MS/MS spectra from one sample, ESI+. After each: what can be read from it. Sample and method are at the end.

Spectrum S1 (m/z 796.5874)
184.0735 100 C5H15NO4P+
86.0965 2
What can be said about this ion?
Ion C45H83NO8P+, likely [M+H]+ of C45H82NO8P; structure open.

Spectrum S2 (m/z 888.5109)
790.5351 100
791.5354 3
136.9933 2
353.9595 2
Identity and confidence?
No confident match or formula.

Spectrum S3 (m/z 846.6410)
184.0738 100 C5H15NO4P+
661.6021 12 C42H79NO4+•
551.1202 6
623.2643 6
350.9282 5
232.8497 5
151.1443 5
96.1255 5
What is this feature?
ether phosphatidylcholine; PC O-42:7; C50H88NO7P; [M+H]+. Only the total of carbons and double bonds is known.

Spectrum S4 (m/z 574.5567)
262.2534 100 C18H32N+
280.2641 22 C18H34NO+
574.5507 7 C38H72NO2+ precursor
250.2532 7 C17H32N+
264.2686 6 C18H34N+
283.2638 4 C18H35O2+
480.7673 4
What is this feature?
Ion formula C38H72NO2+; adduct and structure open. Likely class: Fatty Acyls.

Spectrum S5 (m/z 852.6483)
184.0735 100 C5H15NO4P+
708.3839 4
599.0805 3
535.6735 3
74.0093 2
Which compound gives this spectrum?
Ion formula C49H91NO8P+; adduct and structure open.

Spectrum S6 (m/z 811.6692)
184.0735 100 C5H15NO4P+
86.0965 2
What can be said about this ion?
Lipid SM 42:3;O2 (C47H91N2O6P, [M+H]+); chains and positions are not fixed.

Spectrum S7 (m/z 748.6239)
184.0735 100 C5H15NO4P+
607.5576 89
606.5533 13
605.5500 7 C39H73O4+
95.0858 4
109.1015 3
71.0857 3
748.6169 3 C42H87NO7P+ precursor
81.0700 3
97.1013 3
265.2523 2
83.0855 2
266.2544 2
What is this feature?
[M+H]+ of PC O-34:0, C42H86NO7P (rule-based lipid annotation).

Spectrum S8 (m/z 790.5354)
184.0734 100 C5H15NO4P+
262.2527 29 C18H32N+
790.5300 24 C45H77NO8P+ precursor
185.0769 20
186.0776 6
167.9802 2
Annotation?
Ion formula C45H77NO8P+; adduct and structure open. Likely class: Glycerophospholipids.

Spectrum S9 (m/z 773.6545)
184.0734 100 C5H15NO4P+
632.5695 27
185.0771 5
What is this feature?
Level 3: SM 39:1;O2 | C44H89N2O6P | [M+H]+. Only the total of carbons and double bonds is known.

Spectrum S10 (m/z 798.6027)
184.0734 100 C5H15NO4P+
657.5811 10 C43H77O4+
Annotation?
Ion formula C45H85NO8P+; adduct and structure open. Likely class: Glycerophospholipids.

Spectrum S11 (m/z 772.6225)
184.0735 100 C5H15NO4P+
631.5666 25 C41H75O4+
772.6223 3 C44H87NO7P+ precursor
86.0965 2
What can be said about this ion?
ether phosphatidylcholine; PC O-36:2; C44H86NO7P; [M+H]+.

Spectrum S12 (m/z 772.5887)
184.0735 100 C5H15NO4P+
631.5663 13 C41H75O4+
86.0965 2
What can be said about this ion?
Ion formula C43H83NO8P+; adduct and structure open. Likely class: Glycerophospholipids.

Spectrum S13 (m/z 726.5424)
683.4973 100 C37H73NaO7P+ loss of C2H5N
164.0084 81 C2H8NNaO4P+
726.5379 67 C39H78NNaO7P+ precursor
120.9661 43
307.2990 18 C21H39O+
172.9101 15
637.3886 15
88.1122 14 C5H14N+
170.1719 14
95.0856 13 C7H11+
108.0860 13
101.0796 11
Best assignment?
Ion C39H78NNaO7P+, likely [M+Na]+ of C39H78NO7P; structure open. Likely class: Glycerophospholipids.

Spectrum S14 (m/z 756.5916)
367.3206 100 C23H43O3+
615.5715 33 C41H75O3+
365.3047 29 C23H41O3+
390.2776 28 C20H41NO4P+
71.0857 21 C5H11+
57.0703 16 C4H9+
339.2891 15 C21H39O3+
85.1012 13 C6H13+
392.2945 6 C27H38NO+
83.0855 5 C6H11+
123.1169 4 C9H15+
57.0339 4
95.0857 4
81.0700 4
97.1014 4
69.0703 3
147.1782 3
292.2994 3
546.8011 3
135.1170 3
384.7733 3
173.0284 3
Which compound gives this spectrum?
Ion C43H83NO7P+, likely [M+H]+ of C43H82NO7P; structure open.

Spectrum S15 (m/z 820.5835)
164.0084 100 C2H8NNaO4P+
679.5659 96
120.9661 32
657.5811 32
184.0740 14
777.5330 13
820.5793 12 C45H84NNaO8P+ precursor
288.3068 8
198.8165 8
98.8861 7
199.8279 7
107.1329 7
61.0453 7
73.8932 6
What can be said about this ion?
Ion formula C45H84NNaO8P+; adduct and structure open. Likely class: Glycerophospholipids.

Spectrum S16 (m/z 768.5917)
377.3051 100 C24H41O3+
391.3195 67 C25H43O3+
392.2900 12
81.0698 8 C6H9+
179.9819 7
178.0481 7
674.0687 7
700.1368 7
79.0543 7 C6H7+
548.0629 7
353.7617 6
546.5694 6
312.9352 6
535.5071 6 C35H67O3+
130.1550 6
71.0921 5
55.0547 5 C4H7+
Annotation?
Ion formula C44H83NO7P+; adduct and structure open. Likely class: Glycerophospholipids.

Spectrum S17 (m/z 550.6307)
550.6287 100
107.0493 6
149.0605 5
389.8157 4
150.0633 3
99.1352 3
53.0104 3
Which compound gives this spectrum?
No confident match or formula.

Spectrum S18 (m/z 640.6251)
622.6135 100 C40H80NO3+ loss of H2O
300.2900 34 C18H38NO2+
282.2797 32 C18H36NO+
60.0447 26 C2H6NO+
264.2688 22 C18H34N+
318.2999 20 C18H40NO3+
604.6031 6 C40H78NO2+ loss of 2 H2O
118.8955 5
540.7446 5
230.8015 5
236.2391 4
What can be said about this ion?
Ion formula C40H82NO4+; adduct and structure open.

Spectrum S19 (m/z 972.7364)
264.2685 100 C18H34N+
630.6180 32 C42H80NO2+
282.2805 8 C18H36NO+
612.6079 8 C42H78NO+
182.0990 6
77.1024 6
351.0036 6
358.8453 5
396.3215 5
270.0827 5 C8H16NO9+
109.8493 5
356.7340 5
124.0621 5
Identity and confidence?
Lipid Hex2Cer 42:2;O2 (C54H101NO13, [M+H]+); chains and positions are not fixed.

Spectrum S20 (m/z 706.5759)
565.5553 100 C37H73O3+
71.0856 45 C5H11+
85.1011 38 C6H13+
57.0701 35 C4H9+
57.0338 11 C3H5O+
647.1439 8
184.0723 8
110.9845 7 CH4O4P+
550.4818 6
200.0364 6
371.4578 6
624.3990 6
59.0494 6 C3H7O+
373.2275 6
529.4955 6
50.9531 6
107.8621 5
Which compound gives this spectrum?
Ion formula C39H81NO7P+; adduct and structure open. Likely class: Glycerophospholipids.

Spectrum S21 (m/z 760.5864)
184.0735 100 C5H15NO4P+
299.0612 29
301.0591 15
300.0633 14
359.0292 12
239.0948 10
361.0256 10
417.0316 9
360.0292 8
149.0450 8 C5H9O5+
357.0657 8
167.0558 7
73.0471 7
619.5651 6 C40H75O4+
415.0370 6
355.0700 6
281.0511 5
431.0839 5
241.0934 5
356.0710 5
283.0496 4
429.0858 4
Annotation?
Ion formula C42H83NO8P+; adduct and structure open.

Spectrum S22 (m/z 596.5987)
596.5981 100 C38H78NO3+ precursor
312.3251 14 C20H42NO+
311.2949 14 C20H39O2+
123.0444 3
105.0745 3
Annotation?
Ion formula C38H78NO3+; adduct and structure open.

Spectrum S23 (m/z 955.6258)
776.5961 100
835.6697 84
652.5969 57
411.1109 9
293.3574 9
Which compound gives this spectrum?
Unknown.

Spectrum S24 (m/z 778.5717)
116.1434 100 C7H18N+
735.5297 66 C41H77NaO7P+ loss of C2H5N
164.0085 56 C2H8NNaO4P+
637.5582 12
120.9663 10
466.3356 10
476.4333 9
78.0716 7
68.0613 7
102.8817 7
78.0663 7
What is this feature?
Lipid PE O-38:3 (C43H82NO7P, [M+Na]+); chains and positions are not fixed. This ion alone may not settle the call.

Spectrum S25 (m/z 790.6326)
184.0735 100 C5H15NO4P+
185.0769 23
186.0779 14
Which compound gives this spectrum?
Ion formula C44H89NO8P+; adduct and structure open. Likely class: Glycerophospholipids.

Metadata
Source: Homo sapiens
Mass spectrometer: Thermo Q Exactive Orbitrap
Study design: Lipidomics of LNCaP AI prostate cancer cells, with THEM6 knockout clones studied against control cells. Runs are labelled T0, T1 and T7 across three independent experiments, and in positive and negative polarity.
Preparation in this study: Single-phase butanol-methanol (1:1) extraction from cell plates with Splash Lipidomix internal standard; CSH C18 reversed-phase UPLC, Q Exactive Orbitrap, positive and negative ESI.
Strain: LNCaP AI
Method: positive polarity, reversed-phase C18
Material: LNCaP AI cells
Extract: butanol-methanol (1:1)
Data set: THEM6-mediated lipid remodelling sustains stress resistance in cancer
